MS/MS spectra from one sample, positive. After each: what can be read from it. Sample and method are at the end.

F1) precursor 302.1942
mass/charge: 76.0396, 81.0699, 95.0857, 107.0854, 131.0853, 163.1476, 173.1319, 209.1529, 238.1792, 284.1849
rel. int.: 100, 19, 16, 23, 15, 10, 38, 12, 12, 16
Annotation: C15H28NO5+; most likely C15H27NO5 as [M+H]+. No structure assigned. Likely class: Carboxylic acids and derivatives. tR 1344 s.
Peaks:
  76.0396 = C2H6NO2+
  81.0699 = C6H9+
  95.0857 = C7H11+
  107.0854 = C8H11+ (C7H17NO5 lost)
  131.0853 = C10H11+ (C5H17NO5 lost)
  163.1476 = C12H19+ (C3H9NO5 lost)
  173.1319 = C13H17+ (C2H11NO5 lost)
  209.1529 = C13H21O2+ (C2H7NO3 lost)
  238.1792 = C14H24NO2+ (CH2O2 + H2O lost)
  284.1849 = C15H26NO4+ (H2O lost)
Structure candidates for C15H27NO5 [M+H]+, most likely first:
  O=C(O)CCCCCCCCCCCC(=O)NCC(=O)O (in silico) (0.19)
  not listed (0.81)

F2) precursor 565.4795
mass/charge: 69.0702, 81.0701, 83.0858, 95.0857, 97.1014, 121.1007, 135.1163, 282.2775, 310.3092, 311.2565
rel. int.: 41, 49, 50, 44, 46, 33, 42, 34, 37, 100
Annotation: C35H65O5+; most likely C35H64O5 as [M+H]+. No structure assigned. tR 1347 s.
Peaks:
  69.0702 = C5H9+
  81.0701 = C6H9+
  83.0858 = C6H11+
  95.0857 = C7H11+
  97.1014 = C7H13+
  121.1007 = C9H13+
  135.1163 = C10H15+
  311.2565 = C19H35O3+

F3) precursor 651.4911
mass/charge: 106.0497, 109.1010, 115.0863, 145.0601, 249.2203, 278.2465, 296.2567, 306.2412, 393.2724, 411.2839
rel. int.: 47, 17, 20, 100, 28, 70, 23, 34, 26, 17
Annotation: C37H67N2O7+; most likely C37H66N2O7 as [M+H]+. No structure assigned. Likely class: Carboxylic acids and derivatives. tR 1348 s.
Peaks:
  106.0497 = C3H8NO3+
  109.1010 = C8H13+
  115.0863 = C5H11N2O+
  145.0601 = C5H9N2O3+
  249.2203 = C17H29O+
  278.2465 = C18H32NO+
  296.2567 = C18H34NO2+
  306.2412 = C19H32NO2+
  393.2724 = C22H37N2O4+
  411.2839 = C22H39N2O5+

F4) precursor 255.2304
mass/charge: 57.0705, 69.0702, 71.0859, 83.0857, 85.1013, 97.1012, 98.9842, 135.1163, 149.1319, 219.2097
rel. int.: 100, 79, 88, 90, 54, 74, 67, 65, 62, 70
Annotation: Ion formula C16H31O2+; adduct and structure open. tR 1352 s.
Peaks:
  57.0705 = C4H9+ (C12H22O2 lost)
  69.0702 = C5H9+ (C11H22O2 lost)
  71.0859 = C5H11+ (C11H20O2 lost)
  83.0857 = C6H11+ (C10H20O2 lost)
  85.1013 = C6H13+ (C10H18O2 lost)
  97.1012 = C7H13+ (C9H18O2 lost)
  135.1163 = C10H15+ (C6H16O2 lost)
  219.2097 = C16H27+ (2 H2O lost)

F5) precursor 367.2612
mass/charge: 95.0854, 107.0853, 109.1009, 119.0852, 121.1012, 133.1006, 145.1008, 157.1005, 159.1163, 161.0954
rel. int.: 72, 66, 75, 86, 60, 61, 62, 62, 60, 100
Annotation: Ion formula C25H35O2+; adduct and structure open. tR 1353 s.
Peaks:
  95.0854 = C7H11+
  107.0853 = C8H11+
  109.1009 = C8H13+
  119.0852 = C9H11+
  121.1012 = C9H13+
  133.1006 = C10H13+
  145.1008 = C11H13+
  157.1005 = C12H13+
  159.1163 = C12H15+
  161.0954 = C11H13O+

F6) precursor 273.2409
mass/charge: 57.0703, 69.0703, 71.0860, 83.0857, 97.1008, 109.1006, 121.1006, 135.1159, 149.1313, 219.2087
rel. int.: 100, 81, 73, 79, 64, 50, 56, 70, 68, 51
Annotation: C16H33O3+; most likely C16H32O3 as [M+H]+. No structure assigned. tR 1354 s.
Peaks:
  57.0703 = C4H9+
  69.0703 = C5H9+
  71.0860 = C5H11+
  83.0857 = C6H11+ (C10H22O3 lost)
  97.1008 = C7H13+ (C9H20O3 lost)
  109.1006 = C8H13+ (C8H20O3 lost)
  121.1006 = C9H13+ (C7H20O3 lost)
  135.1159 = C10H15+ (C6H18O3 lost)
  149.1313 = C11H17+ (C5H16O3 lost)

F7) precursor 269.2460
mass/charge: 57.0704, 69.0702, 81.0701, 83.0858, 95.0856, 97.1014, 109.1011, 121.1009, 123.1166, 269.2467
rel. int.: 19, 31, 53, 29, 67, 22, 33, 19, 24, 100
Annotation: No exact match. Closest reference: FA 18:1 ([M+H]+ 283.2632), shifted by -14.0157 (-CH2). That gives C17H32O2 ([M+H]+). Reads as one CH2 fewer (demethylated form or lower homolog). The link is tentative. tR 1354 s.
Peaks:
  57.0704 = C4H9+
  69.0702 = C5H9+
  81.0701 = C6H9+ (C11H24O2 lost)
  83.0858 = C6H11+ (C11H22O2 lost)
  95.0856 = C7H11+ (C10H22O2 lost)
  97.1014 = C7H13+ (C10H20O2 lost)
  109.1011 = C8H13+ (C9H20O2 lost)
  121.1009 = C9H13+ (C8H20O2 lost)
  123.1166 = C9H15+ (C8H18O2 lost)
  269.2467 = C17H33O2+ (precursor)

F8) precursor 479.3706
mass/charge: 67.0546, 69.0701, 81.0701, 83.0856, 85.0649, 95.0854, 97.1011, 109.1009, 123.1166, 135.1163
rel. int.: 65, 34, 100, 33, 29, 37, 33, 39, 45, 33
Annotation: Ion formula C29H51O5+; adduct and structure open. tR 1362 s.
Peaks:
  67.0546 = C5H7+
  69.0701 = C5H9+
  81.0701 = C6H9+
  83.0856 = C6H11+
  85.0649 = C5H9O+
  95.0854 = C7H11+
  97.1011 = C7H13+
  109.1009 = C8H13+
  123.1166 = C9H15+
  135.1163 = C10H15+

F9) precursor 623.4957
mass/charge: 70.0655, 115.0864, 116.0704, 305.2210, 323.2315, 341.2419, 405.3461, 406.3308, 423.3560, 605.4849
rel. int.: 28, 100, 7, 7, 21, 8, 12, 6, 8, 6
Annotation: C36H67N2O6+; most likely C36H66N2O6 as [M+H]+. No structure assigned. tR 1373 s.
Peaks:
  70.0655 = C4H8N+
  115.0864 = C5H11N2O+
  116.0704 = C5H10NO2+
  305.2210 = C18H29N2O2+
  323.2315 = C18H31N2O3+
  341.2419 = C18H33N2O4+
  405.3461 = C25H45N2O2+
  406.3308 = C25H44NO3+
  423.3560 = C25H47N2O3+

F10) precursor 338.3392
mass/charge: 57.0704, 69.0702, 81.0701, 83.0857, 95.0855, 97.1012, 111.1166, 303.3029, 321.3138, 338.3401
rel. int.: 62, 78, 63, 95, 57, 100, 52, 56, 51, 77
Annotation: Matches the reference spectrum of FA 22:1 amide: C22H43NO, ion [M+H]+. The chain is known only by its carbons and double bonds. tR 1375 s.
Peaks:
  57.0704 = C4H9+
  69.0702 = C5H9+
  81.0701 = C6H9+
  83.0857 = C6H11+
  95.0855 = C7H11+
  97.1012 = C7H13+
  111.1166 = C8H15+
  303.3029 = C22H39+ (H2O + NH3 lost)
  321.3138 = C22H41O+ (NH3 lost)
  338.3401 = C22H44NO+ (precursor)

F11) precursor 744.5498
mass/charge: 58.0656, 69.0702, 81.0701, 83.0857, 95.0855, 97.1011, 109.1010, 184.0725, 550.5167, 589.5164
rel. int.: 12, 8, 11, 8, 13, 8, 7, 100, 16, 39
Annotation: Ion formula C41H79NO8P+; adduct and structure open. tR 1377 s.
Peaks:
  58.0656 = C3H8N+
  69.0702 = C5H9+
  81.0701 = C6H9+
  83.0857 = C6H11+
  95.0855 = C7H11+
  97.1011 = C7H13+
  109.1010 = C8H13+
  184.0725 = C5H15NO4P+
  550.5167 = C35H68NO3+ (C6H11O5P lost)
  589.5164 = C38H69O4+ (C3H10NO4P lost)

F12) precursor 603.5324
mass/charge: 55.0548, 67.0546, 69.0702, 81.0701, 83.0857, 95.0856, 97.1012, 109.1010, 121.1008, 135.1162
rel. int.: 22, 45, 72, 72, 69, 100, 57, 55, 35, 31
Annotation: Ion formula C39H71O4+; adduct and structure open. tR 1385 s.
Peaks:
  55.0548 = C4H7+
  67.0546 = C5H7+
  69.0702 = C5H9+
  81.0701 = C6H9+
  83.0857 = C6H11+
  95.0856 = C7H11+
  97.1012 = C7H13+
  109.1010 = C8H13+
  121.1008 = C9H13+
  135.1162 = C10H15+

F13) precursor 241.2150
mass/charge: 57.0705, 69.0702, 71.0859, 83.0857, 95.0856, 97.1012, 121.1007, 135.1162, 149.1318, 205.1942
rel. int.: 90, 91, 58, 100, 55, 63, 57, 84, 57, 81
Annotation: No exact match. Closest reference: 16-hydroxypalmitic acid, O=C(O)CCCCCCCCCCCCCCCO ([M+H-H2O]+ 255.2319), shifted by -14.0157 (-CH2). Ion formula C15H29O2+. tR 1386 s.
Peaks:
  57.0705 = C4H9+ (C11H20O2 lost)
  69.0702 = C5H9+ (C10H20O2 lost)
  71.0859 = C5H11+ (C10H18O2 lost)
  83.0857 = C6H11+ (C9H18O2 lost)
  95.0856 = C7H11+ (C8H18O2 lost)
  97.1012 = C7H13+ (C8H16O2 lost)
  121.1007 = C9H13+ (C6H16O2 lost)
  205.1942 = C15H25+ (2 H2O lost)

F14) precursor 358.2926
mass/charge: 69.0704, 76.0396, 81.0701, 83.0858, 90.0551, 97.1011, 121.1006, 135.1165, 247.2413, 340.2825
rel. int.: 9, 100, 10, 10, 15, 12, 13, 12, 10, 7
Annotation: Ion formula C20H40NO4+; adduct and structure open. Likely class: Carboxylic acids and derivatives. tR 1387 s.
Peaks:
  69.0704 = C5H9+
  76.0396 = C2H6NO2+
  81.0701 = C6H9+
  83.0858 = C6H11+
  90.0551 = C3H8NO2+
  97.1011 = C7H13+
  121.1006 = C9H13+
  135.1165 = C10H15+
  247.2413 = C18H31+ (C2H9NO4 lost)

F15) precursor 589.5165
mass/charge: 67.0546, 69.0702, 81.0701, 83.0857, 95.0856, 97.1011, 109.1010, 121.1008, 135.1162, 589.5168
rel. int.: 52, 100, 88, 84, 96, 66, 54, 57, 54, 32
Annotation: Ion formula C38H69O4+; adduct and structure open. Likely class: Glycerolipids. tR 1391 s.
Peaks:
  67.0546 = C5H7+
  69.0702 = C5H9+
  81.0701 = C6H9+
  83.0857 = C6H11+
  95.0856 = C7H11+
  97.1011 = C7H13+
  109.1010 = C8H13+
  121.1008 = C9H13+
  135.1162 = C10H15+
  589.5168 = C38H69O4+ (precursor)

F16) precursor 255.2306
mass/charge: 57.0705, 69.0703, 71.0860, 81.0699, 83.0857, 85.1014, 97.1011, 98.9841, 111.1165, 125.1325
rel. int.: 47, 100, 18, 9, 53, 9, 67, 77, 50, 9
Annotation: Ion formula C16H31O2+; adduct and structure open. tR 1392 s.
Peaks:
  57.0705 = C4H9+ (C12H22O2 lost)
  69.0703 = C5H9+ (C11H22O2 lost)
  71.0860 = C5H11+ (C11H20O2 lost)
  81.0699 = C6H9+ (C10H22O2 lost)
  83.0857 = C6H11+ (C10H20O2 lost)
  85.1014 = C6H13+ (C10H18O2 lost)
  97.1011 = C7H13+ (C9H18O2 lost)
  111.1165 = C8H15+ (C8H16O2 lost)
  125.1325 = C9H17+ (C7H14O2 lost)

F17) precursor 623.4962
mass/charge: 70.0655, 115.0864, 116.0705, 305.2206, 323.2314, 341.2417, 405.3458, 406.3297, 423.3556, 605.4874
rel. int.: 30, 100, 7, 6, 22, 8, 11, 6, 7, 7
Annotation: C36H67N2O6+; most likely C36H66N2O6 as [M+H]+. No structure assigned. tR 1418 s.
Peaks:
  70.0655 = C4H8N+
  115.0864 = C5H11N2O+
  116.0705 = C5H10NO2+
  305.2206 = C18H29N2O2+
  323.2314 = C18H31N2O3+
  341.2417 = C18H33N2O4+
  405.3458 = C25H45N2O2+
  406.3297 = C25H44NO3+
  423.3556 = C25H47N2O3+
  605.4874 = C36H65N2O5+ (H2O lost)

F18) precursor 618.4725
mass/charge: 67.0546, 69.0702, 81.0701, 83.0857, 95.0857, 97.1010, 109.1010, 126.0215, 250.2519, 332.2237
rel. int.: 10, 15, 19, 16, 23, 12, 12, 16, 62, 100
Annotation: Ion formula C34H68NO6S+; adduct and structure open. tR 1430 s.
Peaks:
  67.0546 = C5H7+
  69.0702 = C5H9+
  81.0701 = C6H9+
  83.0857 = C6H11+
  95.0857 = C7H11+
  97.1010 = C7H13+
  109.1010 = C8H13+
  126.0215 = C2H8NO3S+
  250.2519 = C17H32N+
  332.2237 = C17H34NO3S+

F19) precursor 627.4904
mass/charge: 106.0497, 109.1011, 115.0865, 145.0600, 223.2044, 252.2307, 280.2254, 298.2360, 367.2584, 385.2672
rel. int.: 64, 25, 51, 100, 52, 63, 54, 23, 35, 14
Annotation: C35H67N2O7+; most likely C35H66N2O7 as [M+H]+. No structure assigned. tR 1436 s.
Peaks:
  106.0497 = C3H8NO3+
  109.1011 = C8H13+
  115.0865 = C5H11N2O+
  145.0600 = C5H9N2O3+
  223.2044 = C15H27O+
  252.2307 = C16H30NO+
  280.2254 = C17H30NO2+
  298.2360 = C17H32NO3+
  367.2584 = C20H35N2O4+
Structure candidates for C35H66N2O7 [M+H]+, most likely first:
  CC(C)CCCCCCCCCCCC(=O)OC(CCCCCCCCCC(C)C)CC(=O)NCC(=O)NC(CO)C(=O)O (in silico) (0.11)
  CCCCCCCCCCCCCCC(=O)OC(CCCCCCC)CCCCCCC(=O)NCC(=O)NC(CO)C(=O)O (0.07)
  not listed (0.82)

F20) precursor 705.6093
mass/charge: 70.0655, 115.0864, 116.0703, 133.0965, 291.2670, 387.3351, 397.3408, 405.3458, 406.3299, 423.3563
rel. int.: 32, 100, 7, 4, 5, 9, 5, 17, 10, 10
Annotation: C43H81N2O5+; most likely C43H80N2O5 as [M+H]+. No structure assigned. tR 1436 s.
Peaks:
  70.0655 = C4H8N+
  115.0864 = C5H11N2O+
  116.0703 = C5H10NO2+
  291.2670 = C20H35O+
  387.3351 = C25H43N2O+
  397.3408 = C23H45N2O3+
  405.3458 = C25H45N2O2+
  406.3299 = C25H44NO3+
  423.3563 = C25H47N2O3+
Structure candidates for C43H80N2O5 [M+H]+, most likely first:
  CCCCCCCCC=CCCCCCCCC(=O)OC(CCCCCCCC=CCCCCCCCC)CC(=O)NC(CCCN)C(=O)O (in silico) (0.19)
  CCCCCCCCC=CCCCCCCCC(=O)OC(C=CCCCCCCCC)CCCCCCCCC(=O)NC(CCCN)C(=O)O (0.06)
  not listed (0.75)

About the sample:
Source: Lutibacter oceani
MS platform: Q Exactive Plus
Preparation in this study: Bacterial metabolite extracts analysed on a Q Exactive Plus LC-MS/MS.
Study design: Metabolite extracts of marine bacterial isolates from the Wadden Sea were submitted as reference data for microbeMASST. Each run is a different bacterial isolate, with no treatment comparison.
Setting: Wadden Sea isolate
Material: bacterial metabolite extract
Project: microbeMASST submission MPI Bremen
